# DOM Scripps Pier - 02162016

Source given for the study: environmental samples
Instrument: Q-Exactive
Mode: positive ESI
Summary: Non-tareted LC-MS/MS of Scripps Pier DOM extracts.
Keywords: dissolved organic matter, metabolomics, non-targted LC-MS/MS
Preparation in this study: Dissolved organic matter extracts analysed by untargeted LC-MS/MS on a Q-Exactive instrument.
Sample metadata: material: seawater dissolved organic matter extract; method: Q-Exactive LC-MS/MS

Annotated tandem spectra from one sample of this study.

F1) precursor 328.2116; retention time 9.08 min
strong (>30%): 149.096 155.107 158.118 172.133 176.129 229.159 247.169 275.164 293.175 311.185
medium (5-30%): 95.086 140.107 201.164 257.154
Ion formula C17H30NO5+; adduct and structure open. Confidence 0.98.
Peak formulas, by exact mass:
- m/z 95.086 C7H11+
- m/z 149.096 C10H13O+
- m/z 155.107 C9H15O2+
- m/z 158.118 C8H16NO2+
- m/z 172.133 C9H18NO2+
- m/z 176.129 C8H18NO3+
- m/z 201.164 C15H21+
- m/z 229.159 C16H21O+ (loss of CH9NO4)
- m/z 247.169 C16H23O2+ (loss of CH7NO3)
- m/z 257.154 C17H21O2+ (loss of H9NO3)
- m/z 275.164 C17H23O3+ (loss of 2 H2O + NH3)
- m/z 293.175 C17H25O4+ (loss of H2O + NH3)
- m/z 311.185 C17H27O5+ (loss of NH3)

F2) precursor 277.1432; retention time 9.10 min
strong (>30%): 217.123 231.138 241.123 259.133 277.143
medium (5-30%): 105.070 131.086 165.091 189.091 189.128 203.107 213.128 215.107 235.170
Level 3: related to the [M+H]+ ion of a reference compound, CC(C(=O)O)=C1CCC2(C)CCC(=O)C(C)C2C1=O, with +C (+12.0000 Da). That gives C16H20O4 ([M+H]+). The formula is firmer than the structure.
Peak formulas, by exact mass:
- m/z 105.070 C8H9+
- m/z 131.086 C10H11+
- m/z 189.091 C12H13O2+ (loss of C4H8O2)
- m/z 189.128 C13H17O+ (loss of C3H4O3)
- m/z 203.107 C13H15O2+ (loss of C3H6O2)
- m/z 213.128 C15H17O+ (loss of CH2O2 + H2O)
- m/z 217.123 C14H17O2+ (loss of C2H4O2)
- m/z 231.138 C15H19O2+ (loss of CH2O2)
- m/z 241.123 C16H17O2+ (loss of 2 H2O)
- m/z 259.133 C16H19O3+ (loss of H2O)
- m/z 277.143 C16H21O4+ precursor

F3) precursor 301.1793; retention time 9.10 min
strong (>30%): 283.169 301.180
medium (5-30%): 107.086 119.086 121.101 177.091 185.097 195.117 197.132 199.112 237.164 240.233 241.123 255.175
Ion formula C19H25O3+; adduct and structure open. Confidence 1.00.
Peak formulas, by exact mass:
- m/z 107.086 C8H11+
- m/z 119.086 C9H11+
- m/z 121.101 C9H13+
- m/z 177.091 C11H13O2+
- m/z 185.097 C13H13O+
- m/z 195.117 C15H15+
- m/z 197.132 C15H17+
- m/z 199.112 C14H15O+
- m/z 237.164 C18H21+ (loss of CH2O2 + H2O)
- m/z 241.123 C16H17O2+ (loss of C3H8O)
- m/z 255.175 C18H23O+ (loss of CH2O2)
- m/z 283.169 C19H23O2+ (loss of H2O)
- m/z 301.180 C19H25O3+ precursor

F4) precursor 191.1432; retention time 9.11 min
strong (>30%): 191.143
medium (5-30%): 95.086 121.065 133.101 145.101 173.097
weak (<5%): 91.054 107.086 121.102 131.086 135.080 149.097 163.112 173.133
Ion formula C13H19O+; adduct and structure open. Confidence 1.00.
Peak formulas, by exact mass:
- m/z 91.054 C7H7+
- m/z 95.086 C7H11+ (loss of C6H8O)
- m/z 107.086 C8H11+ (loss of C5H8O)
- m/z 121.065 C8H9O+ (loss of C5H10)
- m/z 121.102 C9H13+ (loss of C4H6O)
- m/z 131.086 C10H11+ (loss of C3H8O)
- m/z 133.101 C10H13+ (loss of C3H6O)
- m/z 135.080 C9H11O+ (loss of C4H8)
- m/z 145.101 C11H13+ (loss of C2H6O)
- m/z 149.097 C10H13O+ (loss of C3H6)
- m/z 163.112 C11H15O+ (loss of C2H4)
- m/z 173.133 C13H17+ (loss of H2O)
- m/z 191.143 C13H19O+ precursor

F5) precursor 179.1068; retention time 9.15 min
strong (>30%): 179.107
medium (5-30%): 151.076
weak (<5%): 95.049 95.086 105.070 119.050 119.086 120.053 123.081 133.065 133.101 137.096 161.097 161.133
Ion formula C11H15O2+; adduct and structure open. Confidence 1.00.
Peak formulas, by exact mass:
- m/z 95.049 C6H7O+ (loss of C5H8O)
- m/z 95.086 C7H11+ (loss of C4H4O2)
- m/z 105.070 C8H9+ (loss of C3H6O2)
- m/z 119.050 C8H7O+ (loss of C3H8O)
- m/z 119.086 C9H11+ (loss of C2H4O2)
- m/z 123.081 C8H11O+ (loss of C3H4O)
- m/z 133.065 C9H9O+ (loss of C2H6O)
- m/z 133.101 C10H13+ (loss of CH2O2)
- m/z 137.096 C9H13O+ (loss of C2H2O)
- m/z 151.076 C9H11O2+ (loss of C2H4)
- m/z 161.097 C11H13O+ (loss of H2O)
- m/z 179.107 C11H15O2+ precursor

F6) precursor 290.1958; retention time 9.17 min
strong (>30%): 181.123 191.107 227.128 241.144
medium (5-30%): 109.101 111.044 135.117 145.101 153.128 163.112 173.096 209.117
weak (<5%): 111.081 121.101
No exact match. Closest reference: 4-Oxododecanedioic acid, O=C(O)CCCCCCCC(=O)CCC(=O)O ([M+NH4]+ 262.1649), shifted by +28.0313 (+C2H4). That gives C14H24O5 ([M+NH4]+). The formula is firmer than the structure.
Peak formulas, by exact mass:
- m/z 109.101 C8H13+
- m/z 111.044 C6H7O2+
- m/z 111.081 C7H11O+
- m/z 121.101 C9H13+
- m/z 135.117 C10H15+
- m/z 145.101 C11H13+
- m/z 153.128 C10H17O+
- m/z 163.112 C11H15O+
- m/z 173.096 C12H13O+
- m/z 181.123 C11H17O2+
- m/z 191.107 C12H15O2+ (loss of C2H13NO3)
- m/z 209.117 C12H17O3+ (loss of C2H11NO2)
- m/z 227.128 C12H19O4+ (loss of C2H9NO)

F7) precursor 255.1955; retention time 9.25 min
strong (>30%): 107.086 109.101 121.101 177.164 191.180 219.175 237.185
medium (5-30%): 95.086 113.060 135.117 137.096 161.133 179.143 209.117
Ion formula C15H27O3+; adduct and structure open. Confidence 1.00.
Peak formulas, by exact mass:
- m/z 95.086 C7H11+
- m/z 107.086 C8H11+
- m/z 109.101 C8H13+
- m/z 113.060 C6H9O2+
- m/z 121.101 C9H13+
- m/z 135.117 C10H15+
- m/z 137.096 C9H13O+
- m/z 161.133 C12H17+ (loss of C3H10O3)
- m/z 177.164 C13H21+ (loss of C2H6O3)
- m/z 179.143 C12H19O+ (loss of C3H8O2)
- m/z 191.180 C14H23+ (loss of CH2O2 + H2O)
- m/z 219.175 C15H23O+ (loss of 2 H2O)
- m/z 237.185 C15H25O2+ (loss of H2O)

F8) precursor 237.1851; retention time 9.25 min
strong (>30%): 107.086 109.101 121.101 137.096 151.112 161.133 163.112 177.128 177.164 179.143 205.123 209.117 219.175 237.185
Ion formula C15H25O2+; adduct and structure open. Confidence 1.00.
Peak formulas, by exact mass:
- m/z 107.086 C8H11+
- m/z 109.101 C8H13+
- m/z 121.101 C9H13+
- m/z 137.096 C9H13O+
- m/z 151.112 C10H15O+ (loss of C5H10O)
- m/z 161.133 C12H17+ (loss of C3H8O2)
- m/z 163.112 C11H15O+ (loss of C4H10O)
- m/z 177.128 C12H17O+ (loss of C3H8O)
- m/z 177.164 C13H21+ (loss of C2H4O2)
- m/z 179.143 C12H19O+ (loss of C3H6O)
- m/z 219.175 C15H23O+ (loss of H2O)
- m/z 237.185 C15H25O2+ precursor

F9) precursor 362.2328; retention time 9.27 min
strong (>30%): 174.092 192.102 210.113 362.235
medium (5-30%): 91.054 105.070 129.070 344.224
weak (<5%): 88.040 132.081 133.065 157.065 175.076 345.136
Ion C21H32NO4+, likely [M+H]+ of C21H31NO4; structure open. Confidence 0.71.
Peak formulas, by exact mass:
- m/z 88.040 C3H6NO2+
- m/z 91.054 C7H7+
- m/z 105.070 C8H9+
- m/z 129.070 C10H9+
- m/z 174.092 C11H12NO+
- m/z 175.076 C11H11O2+
- m/z 192.102 C11H14NO2+
- m/z 210.113 C11H16NO3+
- m/z 344.224 C21H30NO3+ (loss of H2O)
- m/z 362.235 C21H32NO4+ precursor

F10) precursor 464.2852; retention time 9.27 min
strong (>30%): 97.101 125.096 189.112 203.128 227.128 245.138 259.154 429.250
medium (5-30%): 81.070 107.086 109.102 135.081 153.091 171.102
Ion C22H42NO9+, likely [M+NH4]+ of C22H38O9; structure open. Confidence 0.99.
Chance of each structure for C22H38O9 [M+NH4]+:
- COC(=O)CCCCCCCC(=O)OCC(O)COC(=O)CCCCCCCC(=O)O (in silico) 0.05
- COC(=O)CCCCCCCC(=O)OC(CO)COC(=O)CCCCCCCC(=O)O (in silico) 0.04
- COC(=O)CCCCCCCC(=O)OCC(CO)OC(=O)CCCCCCCC(=O)O (in silico) 0.04
- something else 0.87
Peak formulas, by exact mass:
- m/z 81.070 C6H9+
- m/z 97.101 C7H13+
- m/z 107.086 C8H11+
- m/z 109.102 C8H13+
- m/z 125.096 C8H13O+
- m/z 135.081 C9H11O+
- m/z 153.091 C9H13O2+
- m/z 171.102 C9H15O3+
- m/z 189.112 C9H17O4+
- m/z 203.128 C10H19O4+
- m/z 227.128 C12H19O4+
- m/z 245.138 C12H21O5+
- m/z 259.154 C13H23O5+
- m/z 429.250 C22H37O8+ (loss of H2O + NH3)

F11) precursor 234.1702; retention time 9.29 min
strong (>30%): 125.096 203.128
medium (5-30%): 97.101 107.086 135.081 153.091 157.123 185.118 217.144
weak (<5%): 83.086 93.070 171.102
Ion formula C11H24NO4+; adduct and structure open. Class: Fatty Acyls. Confidence 1.00.
Peak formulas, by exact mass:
- m/z 83.086 C6H11+
- m/z 97.101 C7H13+
- m/z 107.086 C8H11+
- m/z 125.096 C8H13O+
- m/z 135.081 C9H11O+ (loss of C2H13NO3)
- m/z 153.091 C9H13O2+ (loss of C2H11NO2)
- m/z 157.123 C9H17O2+ (loss of C2H7NO2)
- m/z 185.118 C10H17O3+ (loss of CH7NO)
- m/z 203.128 C10H19O4+ (loss of CH5N)
- m/z 217.144 C11H21O4+ (loss of NH3)

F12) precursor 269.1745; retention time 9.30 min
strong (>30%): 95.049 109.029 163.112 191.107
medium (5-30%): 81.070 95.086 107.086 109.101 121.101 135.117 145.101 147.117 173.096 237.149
Ion formula C15H25O4+; adduct and structure open. Confidence 1.00.
Peak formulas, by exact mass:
- m/z 81.070 C6H9+
- m/z 95.049 C6H7O+
- m/z 95.086 C7H11+
- m/z 107.086 C8H11+
- m/z 109.029 C6H5O2+
- m/z 109.101 C8H13+
- m/z 121.101 C9H13+
- m/z 135.117 C10H15+
- m/z 145.101 C11H13+
- m/z 147.117 C11H15+
- m/z 163.112 C11H15O+
- m/z 173.096 C12H13O+ (loss of C3H12O3)
- m/z 191.107 C12H15O2+ (loss of C3H10O2)
- m/z 237.149 C14H21O3+ (loss of CH4O)

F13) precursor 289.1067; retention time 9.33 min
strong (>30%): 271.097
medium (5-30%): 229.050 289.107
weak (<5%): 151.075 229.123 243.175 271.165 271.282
Level 4: C16H16O5 | [M+H]+.
Peak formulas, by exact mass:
- m/z 229.050 C13H9O4+ (loss of C3H8O)
- m/z 271.097 C16H15O4+ (loss of H2O)
- m/z 289.107 C16H17O5+ precursor

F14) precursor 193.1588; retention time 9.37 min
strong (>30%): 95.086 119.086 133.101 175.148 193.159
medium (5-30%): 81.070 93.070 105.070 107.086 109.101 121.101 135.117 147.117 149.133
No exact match. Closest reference: 12-Hydroxy lauric acid, O=C(O)CCCCCCCCCCCO ([M+H-2H2O]+ 181.1587), shifted by +12.0000 (+C). That gives C13H21O+. Treat the relationship as a lead only.
Peak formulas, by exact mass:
- m/z 81.070 C6H9+
- m/z 93.070 C7H9+
- m/z 95.086 C7H11+ (loss of C6H10O)
- m/z 105.070 C8H9+ (loss of C5H12O)
- m/z 107.086 C8H11+ (loss of C5H10O)
- m/z 109.101 C8H13+ (loss of C5H8O)
- m/z 119.086 C9H11+ (loss of C4H10O)
- m/z 121.101 C9H13+ (loss of C4H8O)
- m/z 133.101 C10H13+ (loss of C3H8O)
- m/z 135.117 C10H15+ (loss of C3H6O)
- m/z 147.117 C11H15+ (loss of C2H6O)
- m/z 149.133 C11H17+ (loss of C2H4O)
- m/z 175.148 C13H19+ (loss of H2O)
- m/z 193.159 C13H21O+ precursor

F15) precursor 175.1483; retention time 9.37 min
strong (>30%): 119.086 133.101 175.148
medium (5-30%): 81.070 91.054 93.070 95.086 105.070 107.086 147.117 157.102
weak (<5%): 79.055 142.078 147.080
Ion formula C13H19+; adduct and structure open. Possibly formed in the source. Confidence 1.00.
Peak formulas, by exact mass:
- m/z 79.055 C6H7+ (loss of C7H12)
- m/z 81.070 C6H9+ (loss of C7H10)
- m/z 91.054 C7H7+ (loss of C6H12)
- m/z 93.070 C7H9+ (loss of C6H10)
- m/z 95.086 C7H11+ (loss of C6H8)
- m/z 105.070 C8H9+ (loss of C5H10)
- m/z 107.086 C8H11+ (loss of C5H8)
- m/z 119.086 C9H11+ (loss of C4H8)
- m/z 133.101 C10H13+ (loss of C3H6)
- m/z 147.117 C11H15+ (loss of C2H4)
- m/z 175.148 C13H19+ precursor

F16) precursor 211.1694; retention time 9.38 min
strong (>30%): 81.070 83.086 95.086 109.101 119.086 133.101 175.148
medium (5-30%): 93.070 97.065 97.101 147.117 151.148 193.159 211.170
Ion formula C13H23O2+; adduct and structure open. Confidence 1.00.
Peak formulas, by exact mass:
- m/z 81.070 C6H9+
- m/z 83.086 C6H11+
- m/z 93.070 C7H9+
- m/z 95.086 C7H11+
- m/z 97.065 C6H9O+
- m/z 97.101 C7H13+
- m/z 109.101 C8H13+
- m/z 133.101 C10H13+ (loss of C3H10O2)
- m/z 147.117 C11H15+ (loss of C2H8O2)
- m/z 151.148 C11H19+ (loss of C2H4O2)
- m/z 175.148 C13H19+ (loss of 2 H2O)
- m/z 193.159 C13H21O+ (loss of H2O)
- m/z 211.170 C13H23O2+ precursor

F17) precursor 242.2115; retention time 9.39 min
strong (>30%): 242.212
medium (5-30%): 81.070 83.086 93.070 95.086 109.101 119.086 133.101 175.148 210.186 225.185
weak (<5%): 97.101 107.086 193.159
Ion formula C14H28NO2+; adduct and structure open. Confidence 1.00.
Peak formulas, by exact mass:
- m/z 81.070 C6H9+
- m/z 83.086 C6H11+
- m/z 93.070 C7H9+
- m/z 95.086 C7H11+
- m/z 97.101 C7H13+
- m/z 107.086 C8H11+
- m/z 109.101 C8H13+
- m/z 119.086 C9H11+
- m/z 133.101 C10H13+
- m/z 175.148 C13H19+ (loss of CH9NO2)
- m/z 193.159 C13H21O+ (loss of CH7NO)
- m/z 210.186 C13H24NO+ (loss of CH4O)
- m/z 225.185 C14H25O2+ (loss of NH3)
- m/z 242.212 C14H28NO2+ precursor

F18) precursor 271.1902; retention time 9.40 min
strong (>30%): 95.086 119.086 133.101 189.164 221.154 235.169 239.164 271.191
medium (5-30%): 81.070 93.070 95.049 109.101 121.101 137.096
Ion C15H27O4+, likely [M+H]+ of C15H26O4; structure open. Confidence 0.77.
Peak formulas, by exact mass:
- m/z 81.070 C6H9+
- m/z 93.070 C7H9+
- m/z 95.049 C6H7O+
- m/z 95.086 C7H11+
- m/z 109.101 C8H13+
- m/z 119.086 C9H11+
- m/z 121.101 C9H13+
- m/z 133.101 C10H13+
- m/z 137.096 C9H13O+
- m/z 189.164 C14H21+ (loss of CH6O4)
- m/z 221.154 C14H21O2+ (loss of CH6O2)
- m/z 235.169 C15H23O2+ (loss of 2 H2O)
- m/z 239.164 C14H23O3+ (loss of CH4O)
- m/z 271.191 C15H27O4+ precursor

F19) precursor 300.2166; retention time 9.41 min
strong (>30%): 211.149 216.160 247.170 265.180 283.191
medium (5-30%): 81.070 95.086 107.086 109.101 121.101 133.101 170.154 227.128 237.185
Ion formula C16H30NO4+; adduct and structure open. Confidence 0.93.
Peak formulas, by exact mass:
- m/z 81.070 C6H9+
- m/z 95.086 C7H11+
- m/z 107.086 C8H11+
- m/z 109.101 C8H13+
- m/z 121.101 C9H13+
- m/z 133.101 C10H13+
- m/z 170.154 C10H20NO+
- m/z 211.149 C16H19+ (loss of H11NO4)
- m/z 216.160 C11H22NO3+ (loss of C5H8O)
- m/z 227.128 C12H19O4+ (loss of C4H11N)
- m/z 237.185 C15H25O2+ (loss of CH5NO2)
- m/z 247.170 C16H23O2+ (loss of 2 H2O + NH3)
- m/z 265.180 C16H25O3+ (loss of H2O + NH3)
- m/z 283.191 C16H27O4+ (loss of NH3)

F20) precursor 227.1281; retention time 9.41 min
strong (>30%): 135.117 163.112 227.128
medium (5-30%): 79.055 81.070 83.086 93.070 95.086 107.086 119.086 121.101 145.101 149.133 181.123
Ion formula C12H19O4+; adduct and structure open. Possibly formed in the source. Confidence 1.00.
Peak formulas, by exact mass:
- m/z 79.055 C6H7+
- m/z 81.070 C6H9+
- m/z 83.086 C6H11+
- m/z 93.070 C7H9+
- m/z 95.086 C7H11+
- m/z 107.086 C8H11+
- m/z 119.086 C9H11+
- m/z 121.101 C9H13+
- m/z 135.117 C10H15+ (loss of C2H4O4)
- m/z 145.101 C11H13+ (loss of CH6O4)
- m/z 149.133 C11H17+ (loss of CH2O4)
- m/z 163.112 C11H15O+ (loss of CH2O2 + H2O)
- m/z 181.123 C11H17O2+ (loss of CH2O2)
- m/z 227.128 C12H19O4+ precursor

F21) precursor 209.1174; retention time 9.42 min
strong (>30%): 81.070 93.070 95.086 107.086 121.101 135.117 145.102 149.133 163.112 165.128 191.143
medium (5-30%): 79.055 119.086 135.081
Ion formula C12H17O3+; adduct and structure open. Confidence 1.00.
Peak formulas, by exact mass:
- m/z 79.055 C6H7+
- m/z 81.070 C6H9+
- m/z 93.070 C7H9+
- m/z 95.086 C7H11+
- m/z 107.086 C8H11+
- m/z 119.086 C9H11+ (loss of C3H6O3)
- m/z 121.101 C9H13+ (loss of C3H4O3)
- m/z 135.081 C9H11O+ (loss of C3H6O2)
- m/z 135.117 C10H15+ (loss of C2H2O3)
- m/z 145.102 C11H13+ (loss of CH2O2 + H2O)
- m/z 163.112 C11H15O+ (loss of CH2O2)
- m/z 165.128 C11H17O+ (loss of CO2)

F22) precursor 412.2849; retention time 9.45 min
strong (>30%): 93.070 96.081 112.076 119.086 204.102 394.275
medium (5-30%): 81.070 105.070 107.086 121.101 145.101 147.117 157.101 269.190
Ion formula C26H38NO3+; adduct and structure open. Confidence 0.99.
Peak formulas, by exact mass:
- m/z 81.070 C6H9+
- m/z 93.070 C7H9+
- m/z 96.081 C6H10N+
- m/z 105.070 C8H9+
- m/z 107.086 C8H11+
- m/z 112.076 C6H10NO+
- m/z 119.086 C9H11+
- m/z 121.101 C9H13+
- m/z 145.101 C11H13+
- m/z 147.117 C11H15+
- m/z 157.101 C12H13+
- m/z 204.102 C12H14NO2+
- m/z 269.190 C19H25O+
- m/z 394.275 C26H36NO2+ (loss of H2O)

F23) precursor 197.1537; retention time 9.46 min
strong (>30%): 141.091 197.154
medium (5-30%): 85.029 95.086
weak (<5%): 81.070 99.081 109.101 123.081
Ion C12H21O2+, likely [M+H]+ of C12H20O2; structure open. Confidence 0.86.
Peak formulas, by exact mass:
- m/z 85.029 C4H5O2+
- m/z 95.086 C7H11+
- m/z 123.081 C8H11O+ (loss of C4H10O)
- m/z 141.091 C8H13O2+ (loss of C4H8)
- m/z 197.154 C12H21O2+ precursor

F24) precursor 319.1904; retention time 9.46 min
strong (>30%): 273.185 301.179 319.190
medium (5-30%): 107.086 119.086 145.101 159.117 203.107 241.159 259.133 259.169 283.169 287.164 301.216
Ion formula C19H27O4+; adduct and structure open. Confidence 1.00.
Peak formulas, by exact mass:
- m/z 107.086 C8H11+
- m/z 119.086 C9H11+
- m/z 145.101 C11H13+
- m/z 159.117 C12H15+
- m/z 203.107 C13H15O2+
- m/z 241.159 C17H21O+ (loss of C2H6O3)
- m/z 259.133 C16H19O3+ (loss of C3H8O)
- m/z 259.169 C17H23O2+ (loss of C2H4O2)
- m/z 273.185 C18H25O2+ (loss of CH2O2)
- m/z 283.169 C19H23O2+ (loss of 2 H2O)
- m/z 287.164 C18H23O3+ (loss of CH4O)
- m/z 301.179 C19H25O3+ (loss of H2O)
- m/z 319.190 C19H27O4+ precursor

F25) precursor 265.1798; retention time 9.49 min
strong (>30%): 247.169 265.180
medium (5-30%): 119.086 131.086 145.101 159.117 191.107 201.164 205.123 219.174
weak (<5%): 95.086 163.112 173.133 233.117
Ion formula C16H25O3+; adduct and structure open. Confidence 1.00.
Peak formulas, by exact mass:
- m/z 95.086 C7H11+
- m/z 119.086 C9H11+
- m/z 131.086 C10H11+
- m/z 145.101 C11H13+
- m/z 159.117 C12H15+
- m/z 163.112 C11H15O+
- m/z 173.133 C13H17+ (loss of C3H8O3)
- m/z 191.107 C12H15O2+ (loss of C4H10O)
- m/z 201.164 C15H21+ (loss of CH2O2 + H2O)
- m/z 205.123 C13H17O2+ (loss of C3H8O)
- m/z 219.174 C15H23O+ (loss of CH2O2)
- m/z 247.169 C16H23O2+ (loss of H2O)
- m/z 265.180 C16H25O3+ precursor

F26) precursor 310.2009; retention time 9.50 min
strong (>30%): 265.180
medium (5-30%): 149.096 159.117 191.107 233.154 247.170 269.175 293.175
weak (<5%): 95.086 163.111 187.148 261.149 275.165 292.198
Ion formula C17H28NO4+; adduct and structure open. Confidence 0.99.
Peak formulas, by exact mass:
- m/z 149.096 C10H13O+
- m/z 159.117 C12H15+
- m/z 191.107 C12H15O2+
- m/z 233.154 C15H21O2+ (loss of C2H7NO2)
- m/z 247.170 C16H23O2+ (loss of CH5NO2)
- m/z 261.149 C16H21O3+ (loss of CH7NO)
- m/z 265.180 C16H25O3+ (loss of CH3NO)
- m/z 269.175 C15H25O4+ (loss of C2H3N)
- m/z 293.175 C17H25O4+ (loss of NH3)

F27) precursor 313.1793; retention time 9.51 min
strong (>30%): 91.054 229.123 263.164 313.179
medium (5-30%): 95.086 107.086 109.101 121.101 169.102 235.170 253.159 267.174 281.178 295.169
Ion formula probably C20H25O3+. Confidence 0.76.
Peak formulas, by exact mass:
- m/z 91.054 C7H7+
- m/z 95.086 C7H11+
- m/z 107.086 C8H11+
- m/z 109.101 C8H13+
- m/z 121.101 C9H13+
- m/z 169.102 C13H13+
- m/z 229.123 C15H17O2+ (loss of C5H8O)
- m/z 253.159 C18H21O+ (loss of C2H4O2)
- m/z 263.164 C16H23O3+ (loss of C4H2)
- m/z 267.174 C19H23O+ (loss of CH2O2)
- m/z 295.169 C20H23O2+ (loss of H2O)
- m/z 313.179 C20H25O3+ precursor

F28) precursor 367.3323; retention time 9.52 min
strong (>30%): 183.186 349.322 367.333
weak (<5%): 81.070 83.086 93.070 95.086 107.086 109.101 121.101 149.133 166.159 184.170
Ion formula C22H43N2O2+; adduct and structure open. Class: Lactams. Confidence 0.98.
Peak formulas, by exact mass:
- m/z 149.133 C11H17+
- m/z 166.159 C11H20N+
- m/z 183.186 C11H23N2+
- m/z 184.170 C11H22NO+
- m/z 349.322 C22H41N2O+ (loss of H2O)
- m/z 367.333 C22H43N2O2+ precursor

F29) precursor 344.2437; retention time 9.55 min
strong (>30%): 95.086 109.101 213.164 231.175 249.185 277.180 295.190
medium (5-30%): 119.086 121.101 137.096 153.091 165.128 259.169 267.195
Ion formula C18H34NO5+; adduct and structure open. Confidence 1.00.
Peak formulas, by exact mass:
- m/z 95.086 C7H11+
- m/z 109.101 C8H13+
- m/z 119.086 C9H11+
- m/z 121.101 C9H13+
- m/z 137.096 C9H13O+
- m/z 153.091 C9H13O2+
- m/z 165.128 C11H17O+
- m/z 213.164 C16H21+
- m/z 231.175 C16H23O+
- m/z 249.185 C16H25O2+ (loss of C2H9NO3)
- m/z 259.169 C17H23O2+ (loss of CH11NO3)
- m/z 267.195 C16H27O3+ (loss of C2H7NO2)
- m/z 277.180 C17H25O3+ (loss of CH9NO2)
- m/z 295.190 C17H27O4+ (loss of CH7NO)

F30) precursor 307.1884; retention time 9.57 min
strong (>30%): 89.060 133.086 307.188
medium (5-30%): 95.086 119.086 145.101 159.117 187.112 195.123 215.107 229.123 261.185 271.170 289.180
Ion formula C16H28NaO4+; adduct and structure open. Another ion of the same compound would help confirm this. Confidence 0.97.
Peak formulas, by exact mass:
- m/z 95.086 C7H11+
- m/z 119.086 C9H11+
- m/z 145.101 C11H13+
- m/z 159.117 C12H15+
- m/z 187.112 C13H15O+
- m/z 307.188 C16H28NaO4+ precursor

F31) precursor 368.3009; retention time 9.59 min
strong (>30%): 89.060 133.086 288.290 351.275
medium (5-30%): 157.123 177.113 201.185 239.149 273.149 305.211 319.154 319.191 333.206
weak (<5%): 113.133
Ion formula C18H42NO6+; adduct and structure open. Class: Organooxygen compounds. Confidence 0.99.
Peak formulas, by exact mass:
- m/z 89.060 C4H9O2+
- m/z 113.133 C8H17+
- m/z 133.086 C6H13O3+
- m/z 157.123 C9H17O2+
- m/z 177.113 C8H17O4+
- m/z 201.185 C12H25O2+
- m/z 239.149 C10H23O6+
- m/z 288.290 C17H38NO2+ (loss of CH4O4)
- m/z 351.275 C18H39O6+ (loss of NH3)

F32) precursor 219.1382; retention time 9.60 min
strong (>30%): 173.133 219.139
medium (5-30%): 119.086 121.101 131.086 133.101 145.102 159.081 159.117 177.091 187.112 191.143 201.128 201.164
Ion formula C14H19O2+; adduct and structure open. Confidence 1.00.
Peak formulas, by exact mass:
- m/z 119.086 C9H11+
- m/z 121.101 C9H13+ (loss of C5H6O2)
- m/z 131.086 C10H11+ (loss of C4H8O2)
- m/z 133.101 C10H13+ (loss of C4H6O2)
- m/z 145.102 C11H13+ (loss of C3H6O2)
- m/z 159.081 C11H11O+ (loss of C3H8O)
- m/z 159.117 C12H15+ (loss of C2H4O2)
- m/z 173.133 C13H17+ (loss of CH2O2)
- m/z 177.091 C11H13O2+ (loss of C3H6)
- m/z 187.112 C13H15O+ (loss of CH4O)
- m/z 191.143 C13H19O+ (loss of CO)
- m/z 201.128 C14H17O+ (loss of H2O)
- m/z 219.139 C14H19O2+ precursor

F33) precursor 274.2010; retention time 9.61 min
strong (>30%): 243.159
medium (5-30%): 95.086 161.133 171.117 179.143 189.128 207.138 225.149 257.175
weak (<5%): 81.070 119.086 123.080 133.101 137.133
Ion formula C14H28NO4+; adduct and structure open. Confidence 1.00.
Peak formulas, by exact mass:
- m/z 81.070 C6H9+
- m/z 95.086 C7H11+
- m/z 119.086 C9H11+
- m/z 133.101 C10H13+
- m/z 137.133 C10H17+
- m/z 161.133 C12H17+
- m/z 171.117 C13H15+
- m/z 179.143 C12H19O+ (loss of C2H9NO3)
- m/z 189.128 C13H17O+ (loss of CH11NO3)
- m/z 207.138 C13H19O2+ (loss of CH9NO2)
- m/z 225.149 C13H21O3+ (loss of CH7NO)
- m/z 243.159 C13H23O4+ (loss of CH5N)
- m/z 257.175 C14H25O4+ (loss of NH3)
